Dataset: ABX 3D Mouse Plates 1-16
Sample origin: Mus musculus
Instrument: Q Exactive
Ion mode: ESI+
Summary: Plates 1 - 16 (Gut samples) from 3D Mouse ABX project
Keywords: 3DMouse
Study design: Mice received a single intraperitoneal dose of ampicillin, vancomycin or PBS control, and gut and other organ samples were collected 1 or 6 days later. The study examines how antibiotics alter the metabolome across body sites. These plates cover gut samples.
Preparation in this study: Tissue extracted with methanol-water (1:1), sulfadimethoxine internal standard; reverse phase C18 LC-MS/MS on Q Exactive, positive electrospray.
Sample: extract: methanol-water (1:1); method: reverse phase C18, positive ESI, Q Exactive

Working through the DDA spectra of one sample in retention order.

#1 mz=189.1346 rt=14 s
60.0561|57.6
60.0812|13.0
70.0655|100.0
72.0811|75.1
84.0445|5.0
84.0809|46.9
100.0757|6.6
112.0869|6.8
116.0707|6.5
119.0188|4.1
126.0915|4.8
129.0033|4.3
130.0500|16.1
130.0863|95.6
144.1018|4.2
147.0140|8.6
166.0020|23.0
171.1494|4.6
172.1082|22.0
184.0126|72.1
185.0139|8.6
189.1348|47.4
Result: Ion C7H17N4O2+, likely [M+H]+ of C7H16N4O2; structure open. Confidence 0.77.
Peak assignments: 60.0812 C3H10N+ (loss of C4H7N3O2) | 70.0655 C4H8N+ (loss of C3H9N3O2) | 72.0811 C4H10N+ (loss of C3H7N3O2) | 84.0445 C4H6NO+ (loss of C3H11N3O) | 84.0809 C5H10N+ (loss of C2H7N3O2) | 100.0757 C5H10NO+ (loss of C2H7N3O) | 112.0869 C5H10N3+ (loss of C2H7NO2) | 116.0707 C5H10NO2+ (loss of C2H7N3) | 130.0863 C6H12NO2+ (loss of CH5N3) | 172.1082 C7H14N3O2+ (loss of NH3) | 189.1348 C7H17N4O2+ precursor

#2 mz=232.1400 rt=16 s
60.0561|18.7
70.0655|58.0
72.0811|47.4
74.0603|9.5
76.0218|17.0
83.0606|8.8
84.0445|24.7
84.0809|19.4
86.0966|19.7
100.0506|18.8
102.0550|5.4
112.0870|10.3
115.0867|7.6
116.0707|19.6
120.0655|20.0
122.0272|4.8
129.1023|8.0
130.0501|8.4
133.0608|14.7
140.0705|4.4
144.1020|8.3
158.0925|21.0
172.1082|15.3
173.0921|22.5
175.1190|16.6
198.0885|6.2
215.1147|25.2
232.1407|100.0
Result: Ion C8H18N5O3+, likely [M+H]+ of C8H17N5O3; structure open. Class: Carboxylic acids and derivatives. Confidence 0.89.
Chance of each structure for C8H17N5O3 [M+H]+: Gly-Arg, N=C(N)NCCCC(NC(=O)CN)C(=O)O, p=33% | Arginylglycine, N=C(N)NCCCC(N)C(=O)NCC(=O)O, p=7% | not listed, p=60%
Peak assignments: 70.0655 C4H8N+ (loss of C4H10N4O3) | 72.0811 C4H10N+ (loss of C4H8N4O3) | 74.0603 C3H8NO+ (loss of C5H10N4O2) | 83.0606 C4H7N2+ (loss of C4H11N3O3) | 84.0445 C4H6NO+ (loss of C4H12N4O2) | 84.0809 C5H10N+ (loss of C3H8N4O3) | 86.0966 C5H12N+ (loss of C3H6N4O3) | 100.0506 C3H6N3O+ (loss of C5H12N2O2) | 112.0870 C5H10N3+ (loss of C3H8N2O3) | 115.0867 C5H11N2O+ (loss of C3H7N3O2) | 116.0707 C5H10NO2+ (loss of C3H8N4O) | 120.0655 C4H10NO3+ (loss of C4H8N4) | 129.1023 C6H13N2O+ (loss of C2H5N3O2) | 130.0501 C5H8NO3+ (loss of C3H10N4) | 133.0608 C4H9N2O3+ (loss of C4H9N3) | 158.0925 C6H12N3O2+ (loss of C2H6N2O) | 172.1082 C7H14N3O2+ (loss of CH4N2O) | 173.0921 C7H13N2O3+ (loss of CH5N3) | 175.1190 C6H15N4O2+ (loss of C2H3NO) | 215.1147 C8H15N4O3+ (loss of NH3) | 232.1407 C8H18N5O3+ precursor

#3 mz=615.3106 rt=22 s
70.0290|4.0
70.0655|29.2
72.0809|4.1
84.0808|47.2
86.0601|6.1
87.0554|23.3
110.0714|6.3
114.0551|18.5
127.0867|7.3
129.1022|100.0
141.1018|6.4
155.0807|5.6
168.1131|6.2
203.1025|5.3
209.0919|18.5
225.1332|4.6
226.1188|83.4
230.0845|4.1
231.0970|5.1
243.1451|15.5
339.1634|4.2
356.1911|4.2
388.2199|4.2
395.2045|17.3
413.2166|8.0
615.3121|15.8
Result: Ion C25H43N8O10+, likely [M+H]+ of C25H42N8O10; structure open. Confidence 0.96.
Peak assignments: 70.0290 C3H4NO+ | 70.0655 C4H8N+ | 72.0809 C4H10N+ | 84.0808 C5H10N+ | 86.0601 C4H8NO+ | 87.0554 C3H7N2O+ | 110.0714 C5H8N3+ | 114.0551 C5H8NO2+ | 127.0867 C6H11N2O+ | 129.1022 C6H13N2O+ | 141.1018 C7H13N2O+ | 155.0807 C7H11N2O2+ | 168.1131 C8H14N3O+ | 203.1025 C8H15N2O4+ | 209.0919 C10H13N2O3+ | 225.1332 C9H21O6+ | 226.1188 C10H16N3O3+ | 231.0970 C9H15N2O5+ | 243.1451 C10H19N4O3+ | 339.1634 C10H23N6O7+ | 356.1911 C14H30NO9+ | 388.2199 C16H30N5O6+ | 395.2045 C17H27N6O5+ | 615.3121 C25H43N8O10+ precursor
